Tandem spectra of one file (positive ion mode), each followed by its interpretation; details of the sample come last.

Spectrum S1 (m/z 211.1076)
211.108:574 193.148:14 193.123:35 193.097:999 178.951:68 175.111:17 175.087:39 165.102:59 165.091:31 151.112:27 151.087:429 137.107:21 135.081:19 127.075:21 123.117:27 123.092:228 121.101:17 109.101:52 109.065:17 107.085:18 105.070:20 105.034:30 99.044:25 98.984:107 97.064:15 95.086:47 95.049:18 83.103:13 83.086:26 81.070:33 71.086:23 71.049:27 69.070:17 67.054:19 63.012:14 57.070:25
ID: Ion C10H15N2O3+, likely [M+H]+ of C10H14N2O3; structure open. Observed at 7.4 min.
Fragment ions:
  95.086 C7H11+
  109.101 C8H13+
  123.092 C7H11N2+
  151.087 C8H11N2O+
  165.102 C9H13N2O+
  193.097 C10H13N2O2+
  211.108 C10H15N2O3+ (precursor)

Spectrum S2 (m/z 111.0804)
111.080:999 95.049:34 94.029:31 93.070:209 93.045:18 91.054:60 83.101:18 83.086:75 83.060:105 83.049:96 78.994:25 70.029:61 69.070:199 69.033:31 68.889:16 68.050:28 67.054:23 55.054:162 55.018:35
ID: Ion formula C7H11O+; adduct and structure open. Observed at 7.4 min.
Fragment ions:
  55.018 C3H3O+
  55.054 C4H7+
  67.054 C5H7+
  69.033 C4H5O+
  69.070 C5H9+
  83.049 C5H7O+
  83.086 C6H11+
  93.070 C7H9+
  95.049 C6H7O+
  111.080 C7H11O+ (precursor)

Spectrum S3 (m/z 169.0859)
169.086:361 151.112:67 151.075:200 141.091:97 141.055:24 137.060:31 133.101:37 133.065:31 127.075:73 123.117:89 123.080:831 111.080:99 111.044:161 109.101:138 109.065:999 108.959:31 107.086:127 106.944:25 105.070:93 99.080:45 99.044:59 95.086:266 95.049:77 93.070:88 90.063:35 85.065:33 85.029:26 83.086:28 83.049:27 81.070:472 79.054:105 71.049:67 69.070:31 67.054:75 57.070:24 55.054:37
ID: Ion formula C9H13O3+; adduct and structure open. Observed at 7.5 min.
Fragment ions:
  67.054 C5H7+
  71.049 C4H7O+
  79.054 C6H7+
  81.070 C6H9+
  93.070 C7H9+
  95.049 C6H7O+
  95.086 C7H11+
  99.044 C5H7O2+
  99.080 C6H11O+
  105.070 C8H9+
  107.086 C8H11+
  109.065 C7H9O+
  111.044 C6H7O2+
  111.080 C7H11O+
  123.080 C8H11O+
  127.075 C7H11O2+
  141.091 C8H13O2+
  151.075 C9H11O2+
  169.086 C9H13O3+ (precursor)

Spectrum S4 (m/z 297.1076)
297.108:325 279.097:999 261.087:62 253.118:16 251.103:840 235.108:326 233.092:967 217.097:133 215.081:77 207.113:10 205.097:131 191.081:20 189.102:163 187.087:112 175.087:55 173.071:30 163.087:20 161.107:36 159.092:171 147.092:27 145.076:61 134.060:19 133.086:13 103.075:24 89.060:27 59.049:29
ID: Ion C13H17N2O6+, likely [M+H]+ of C13H16N2O6; structure open. Observed at 7.5 min.
Fragment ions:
  145.076 C9H9N2+
  159.092 C10H11N2+
  175.087 C10H11N2O+
  187.087 C11H11N2O+
  189.102 C11H13N2O+
  205.097 C11H13N2O2+
  215.081 C12H11N2O2+
  217.097 C12H13N2O2+
  233.092 C12H13N2O3+
  235.108 C12H15N2O3+
  251.103 C12H15N2O4+
  261.087 C13H13N2O4+
  279.097 C13H15N2O5+
  297.108 C13H17N2O6+ (precursor)
Possible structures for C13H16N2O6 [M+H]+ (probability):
  Cc1ncc(CO)c(C=NC(CCC(=O)O)C(=O)O)c1O, p=7%
  O=C(O)CCC(N=CC=C1C=C(C(=O)O)NCC1)C(=O)O, p=3%
  O=C(O)CCc1cnc(CCC(=O)O)c(CCC(=O)O)n1 (in silico), p=3%
  something else, p=87%

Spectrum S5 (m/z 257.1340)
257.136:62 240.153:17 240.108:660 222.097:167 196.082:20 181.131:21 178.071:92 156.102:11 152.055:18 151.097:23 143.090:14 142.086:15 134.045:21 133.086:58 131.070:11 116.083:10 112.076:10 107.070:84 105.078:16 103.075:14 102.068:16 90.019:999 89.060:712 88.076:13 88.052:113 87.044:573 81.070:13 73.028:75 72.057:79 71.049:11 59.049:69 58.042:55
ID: Tentative composition C8H21N2O7+. Observed at 7.5 min.
Fragment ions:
  59.049 C3H7O+
  73.028 C3H5O2+
  87.044 C4H7O2+
  89.060 C4H9O2+
  90.019 C2H4NO3+
  107.070 C4H11O3+
  133.086 C6H13O3+
  178.071 C6H12NO5+
  222.097 C8H16NO6+
  240.108 C8H18NO7+
  257.136 C8H21N2O7+ (precursor)

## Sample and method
Instrument: Q Exactive HF
Run type: pooled QC
Method: reverse phase, positive mode, data dependent acquisition, Q Exactive HF
Data set: Komagataella phaffii metabolites RP MeOH
MassIVE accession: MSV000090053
